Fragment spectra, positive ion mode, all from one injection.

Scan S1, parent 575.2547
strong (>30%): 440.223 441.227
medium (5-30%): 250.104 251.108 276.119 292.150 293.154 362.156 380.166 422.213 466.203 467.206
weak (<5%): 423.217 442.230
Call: C33H35FN2O6, [M+H]+: para-Hydroxyatorvastatin or an isomer (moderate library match). C(CC(O)CC(O)CC(=O)O)n1c(-c2ccc(F)cc2)c(-c2ccccc2)c(C(=O)Nc2ccc(O)cc2)c1C(C)C The spectrum does not separate it from ortho-Hydroxyatorvastatin (CC(C)c1c(C(=O)Nc2ccccc2O)c(-c2ccccc2)c(-c2ccc(F)cc2)n1CCC(O)CC(O)CC(=O)O). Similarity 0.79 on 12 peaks. Eluted at 5.6 min.
Peak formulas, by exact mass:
- 250.104: C17H13FN+
- 276.119: C19H15FN+
- 292.150: C20H19FN+

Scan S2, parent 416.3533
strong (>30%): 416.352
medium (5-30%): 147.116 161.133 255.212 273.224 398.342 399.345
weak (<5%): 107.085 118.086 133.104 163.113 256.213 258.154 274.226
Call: [M+H]+ of C27H45NO2. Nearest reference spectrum Tomatidine, CC1CCC2(NC1)OC1CC3C4CCC5CC(O)CCC5(C)C4CCC3(C)C1C2C; the fit is partial, so an isomer is as likely. Class: Lipids and lipid-like molecules / Steroids and steroid derivatives. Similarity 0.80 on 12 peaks. Eluted at 5.0 min.
Peak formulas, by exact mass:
- 107.085: C8H11+
- 147.116: C11H15+
- 161.133: C12H17+
- 255.212: C19H27+
- 273.224: C19H29O+
- 398.342: C27H44NO+ (loss of H2O)
- 416.352: precursor

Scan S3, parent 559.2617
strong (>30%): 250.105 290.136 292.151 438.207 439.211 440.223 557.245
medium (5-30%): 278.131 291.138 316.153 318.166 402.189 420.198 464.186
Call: Likely formula C33H35FN2O5 ([M+H]+, ion C33H36FN2O5+). Class: Pyrroles. Eluted at 5.9 min.
Peak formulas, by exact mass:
- 250.105: C17H13FN+
- 290.136: C20H17FN+
- 292.151: C20H19FN+
- 316.153: C22H19FN+
- 318.166: C22H21FN+
- 402.189: C26H25FNO2+
Candidates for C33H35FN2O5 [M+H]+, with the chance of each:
- CC(C)n1c(CCC(O)CC(O)CC(=O)O)c(-c2ccc(F)cc2)c(-c2ccccc2)c1C(=O)Nc1ccccc1 (0.04)
- CC(C)c1cccc(-c2c(C(=O)Nc3ccccc3)cn(CCC(O)CC(O)CC(=O)O)c2-c2ccc(F)cc2)c1 (0.04)
- CCC(O)CC(O)C(C(=O)O)n1c(-c2ccc(F)cc2)c(-c2ccccc2)c(C(=O)Nc2ccccc2)c1C(C)C (0.03)
- none of these (0.89)

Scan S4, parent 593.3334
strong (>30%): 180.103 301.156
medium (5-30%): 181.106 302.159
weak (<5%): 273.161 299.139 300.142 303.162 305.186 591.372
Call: The ion is C33H45N4O6+. Class: Tetrapyrroles and derivatives. Eluted at 6.5 min.
Peak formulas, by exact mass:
- 180.103: C10H14NO2+
- 301.156: C17H21N2O3+

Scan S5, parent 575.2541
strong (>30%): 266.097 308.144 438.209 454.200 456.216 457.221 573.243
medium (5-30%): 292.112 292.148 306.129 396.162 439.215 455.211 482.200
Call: Likely formula C33H35FN2O6 ([M+H]+, ion C33H36FN2O6+). Class: Pyrroles. Eluted at 5.1 min.
Peak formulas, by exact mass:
- 454.200: C29H28NO4+
- 456.216: C29H30NO4+

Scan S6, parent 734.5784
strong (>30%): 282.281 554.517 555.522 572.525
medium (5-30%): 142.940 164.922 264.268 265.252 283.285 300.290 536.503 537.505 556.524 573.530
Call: Likely formula C40H79NO10 ([M+H]+, ion C40H80NO10+). Class: Sphingolipids. Eluted at 9.2 min.
Peak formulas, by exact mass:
- 264.268: C18H34N+
- 265.252: C18H33O+
- 282.281: C18H36NO+
- 300.290: C18H38NO2+
- 536.503: C34H66NO3+
- 554.517: C34H68NO4+
- 572.525: C34H70NO5+

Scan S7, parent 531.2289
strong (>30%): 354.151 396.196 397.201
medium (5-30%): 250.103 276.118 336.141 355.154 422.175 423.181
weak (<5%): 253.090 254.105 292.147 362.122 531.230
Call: No annotation. Eluted at 5.1 min.

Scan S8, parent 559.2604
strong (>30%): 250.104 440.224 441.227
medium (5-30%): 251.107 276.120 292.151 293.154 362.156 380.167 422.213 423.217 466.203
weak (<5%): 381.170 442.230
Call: Likely formula C33H35FN2O5 ([M+H]+, ion C33H36FN2O5+). Class: Pyrroles. Eluted at 5.8 min.
Peak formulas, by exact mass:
- 250.104: C17H13FN+
- 276.120: C19H15FN+
- 292.151: C20H19FN+

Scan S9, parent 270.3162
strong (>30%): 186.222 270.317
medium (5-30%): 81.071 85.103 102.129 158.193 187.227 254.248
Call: The ion is C18H40N+. Class: Organonitrogen compounds. Eluted at 5.8 min.
Peak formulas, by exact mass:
- 85.103: C6H13+
- 102.129: C6H16N+
- 186.222: C12H28N+ (loss of C6H12)
- 270.317: precursor

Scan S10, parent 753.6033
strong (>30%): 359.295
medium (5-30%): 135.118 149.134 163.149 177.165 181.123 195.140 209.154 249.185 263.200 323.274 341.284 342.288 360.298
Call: The ion is C48H81O6+. Class: Steroids and steroid derivatives. Eluted at 6.8 min.
Peak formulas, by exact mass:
- 135.118: C10H15+
- 149.134: C11H17+
- 163.149: C12H19+
- 177.165: C13H21+
- 181.123: C11H17O2+
- 195.140: C12H19O2+
- 209.154: C13H21O2+
- 249.185: C16H25O2+
- 263.200: C17H27O2+
- 323.274: C24H35+
- 341.284: C24H37O+
- 359.295: C24H39O2+

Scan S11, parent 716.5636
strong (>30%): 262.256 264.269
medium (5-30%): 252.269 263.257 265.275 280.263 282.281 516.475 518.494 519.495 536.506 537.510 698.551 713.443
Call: Likely formula C40H77NO9 ([M+H]+, ion C40H78NO9+). Class: Sphingolipids. Eluted at 9.2 min.
Peak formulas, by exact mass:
- 252.269: C17H34N+
- 262.256: C18H32N+
- 264.269: C18H34N+
- 280.263: C18H34NO+
- 282.281: C18H36NO+
- 518.494: C34H64NO2+
- 519.495: C38H63+
- 536.506: C34H66NO3+

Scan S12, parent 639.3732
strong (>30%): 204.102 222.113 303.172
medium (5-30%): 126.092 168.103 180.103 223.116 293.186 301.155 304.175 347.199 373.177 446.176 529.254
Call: No confident match or formula. Eluted at 4.9 min.

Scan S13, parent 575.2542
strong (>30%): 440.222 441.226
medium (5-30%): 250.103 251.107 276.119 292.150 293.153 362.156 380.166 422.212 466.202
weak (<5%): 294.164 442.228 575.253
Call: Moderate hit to para-Hydroxyatorvastatin, CC(C)c1c(C(=O)Nc2ccc(O)cc2)c(-c2ccccc2)c(-c2ccc(F)cc2)n1CCC(O)CC(O)CC(=O)O; C33H35FN2O6 as [M+H]+. The formula is firmer than the structure. The spectrum does not separate it from ortho-Hydroxyatorvastatin (CC(C)c1c(C(=O)Nc2ccccc2O)c(-c2ccccc2)c(-c2ccc(F)cc2)n1CCC(O)CC(O)CC(=O)O). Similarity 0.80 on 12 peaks. Eluted at 5.0 min.
Peak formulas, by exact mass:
- 250.103: C17H13FN+
- 276.119: C19H15FN+
- 292.150: C20H19FN+
- 575.253: precursor

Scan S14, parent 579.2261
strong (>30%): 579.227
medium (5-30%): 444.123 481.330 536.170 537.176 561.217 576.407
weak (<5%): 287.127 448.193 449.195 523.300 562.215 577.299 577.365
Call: Likely formula C33H33FN2O5 ([M+Na]+, ion C33H33FN2NaO5+). Class: Pyrroles. This ion alone may not settle the call. Eluted at 6.0 min.
Peak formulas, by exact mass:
- 561.217: C33H31FN2NaO4+ (loss of H2O)
- 579.227: precursor

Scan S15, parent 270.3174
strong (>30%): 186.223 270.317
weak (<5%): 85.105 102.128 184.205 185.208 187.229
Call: The ion is C18H40N+. Class: Organonitrogen compounds. Eluted at 6.0 min.
Peak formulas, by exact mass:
- 102.128: C6H16N+
- 186.223: C12H28N+ (loss of C6H12)
- 270.317: precursor

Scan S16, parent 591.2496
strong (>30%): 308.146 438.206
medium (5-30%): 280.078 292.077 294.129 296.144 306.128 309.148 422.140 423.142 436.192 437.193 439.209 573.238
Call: Likely formula C33H35FN2O7 ([M+H]+, ion C33H36FN2O7+). Eluted at 5.2 min.
Peak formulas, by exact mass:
- 422.140: C24H21FNO5+
- 573.238: C33H34FN2O6+ (loss of H2O)

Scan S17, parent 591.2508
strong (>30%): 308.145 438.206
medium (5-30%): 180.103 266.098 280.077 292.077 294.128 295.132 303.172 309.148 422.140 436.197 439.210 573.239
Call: Likely formula C33H35FN2O7 ([M+H]+, ion C33H36FN2O7+). Eluted at 5.2 min.
Peak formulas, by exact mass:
- 422.140: C24H21FNO5+
- 573.239: C33H34FN2O6+ (loss of H2O)

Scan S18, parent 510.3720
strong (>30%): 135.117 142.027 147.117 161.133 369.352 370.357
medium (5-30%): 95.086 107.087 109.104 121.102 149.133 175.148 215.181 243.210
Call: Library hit: CC(C)CCCC(C)C1CCC2C3CC=C4CC(OP(=O)(O)OCCN)CCC4(C)C3CCC12C; C29H52NO4P; [M+H]+. Isomers are not excluded. Eluted at 7.9 min.
Peak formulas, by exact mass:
- 95.086: C7H11+
- 107.087: C8H11+
- 121.102: C9H13+
- 135.117: C10H15+
- 142.027: C2H9NO4P+
- 147.117: C11H15+
- 149.133: C11H17+
- 161.133: C12H17+
- 175.148: C13H19+
- 215.181: C16H23+
- 243.210: C18H27+
- 369.352: C27H45+

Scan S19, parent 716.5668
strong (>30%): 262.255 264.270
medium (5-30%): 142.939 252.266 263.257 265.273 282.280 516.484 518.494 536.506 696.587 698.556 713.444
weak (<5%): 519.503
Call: Likely formula C40H77NO9 ([M+H]+, ion C40H78NO9+). Class: Sphingolipids. Eluted at 9.2 min.
Peak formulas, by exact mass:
- 262.255: C18H32N+
- 264.270: C18H34N+
- 282.280: C18H36NO+
- 518.494: C34H64NO2+
- 536.506: C34H66NO3+
- 698.556: C40H76NO8+ (loss of H2O)

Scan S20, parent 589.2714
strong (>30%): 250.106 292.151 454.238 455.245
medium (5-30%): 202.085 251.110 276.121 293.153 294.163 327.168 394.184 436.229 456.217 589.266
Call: Likely formula C34H37FN2O6 ([M+H]+, ion C34H38FN2O6+). Class: Pyrroles. Eluted at 5.4 min.
Peak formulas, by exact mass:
- 250.106: C17H13FN+
- 276.121: C19H15FN+
- 292.151: C20H19FN+
Candidates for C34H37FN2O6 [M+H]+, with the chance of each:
- COC(=O)CC(O)CC(O)CCn1c(-c2ccc(F)cc2)c(-c2ccccc2)c(C(=O)Nc2ccc(O)cc2)c1C(C)C (in silico) (0.06)
- COC(=O)CC(O)CC(O)CCn1c(-c2ccc(F)cc2)c(-c2ccccc2)c(C(=O)Nc2ccccc2O)c1C(C)C (in silico) (0.06)
- none of these (0.88)

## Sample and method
Organism: Homo sapiens
Mass spectrometer: maXis
Preparation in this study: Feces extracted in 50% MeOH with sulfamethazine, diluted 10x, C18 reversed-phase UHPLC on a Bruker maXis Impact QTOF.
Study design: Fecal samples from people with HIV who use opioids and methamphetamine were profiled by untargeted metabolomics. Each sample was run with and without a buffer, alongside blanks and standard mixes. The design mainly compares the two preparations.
Run details: material: feces; method: C18 RP-UHPLC, Bruker maXis Impact; treatment: no buffer; extract: 50% methanol; clinical group: HIV infection with opioid and methamphetamine addiction
Study: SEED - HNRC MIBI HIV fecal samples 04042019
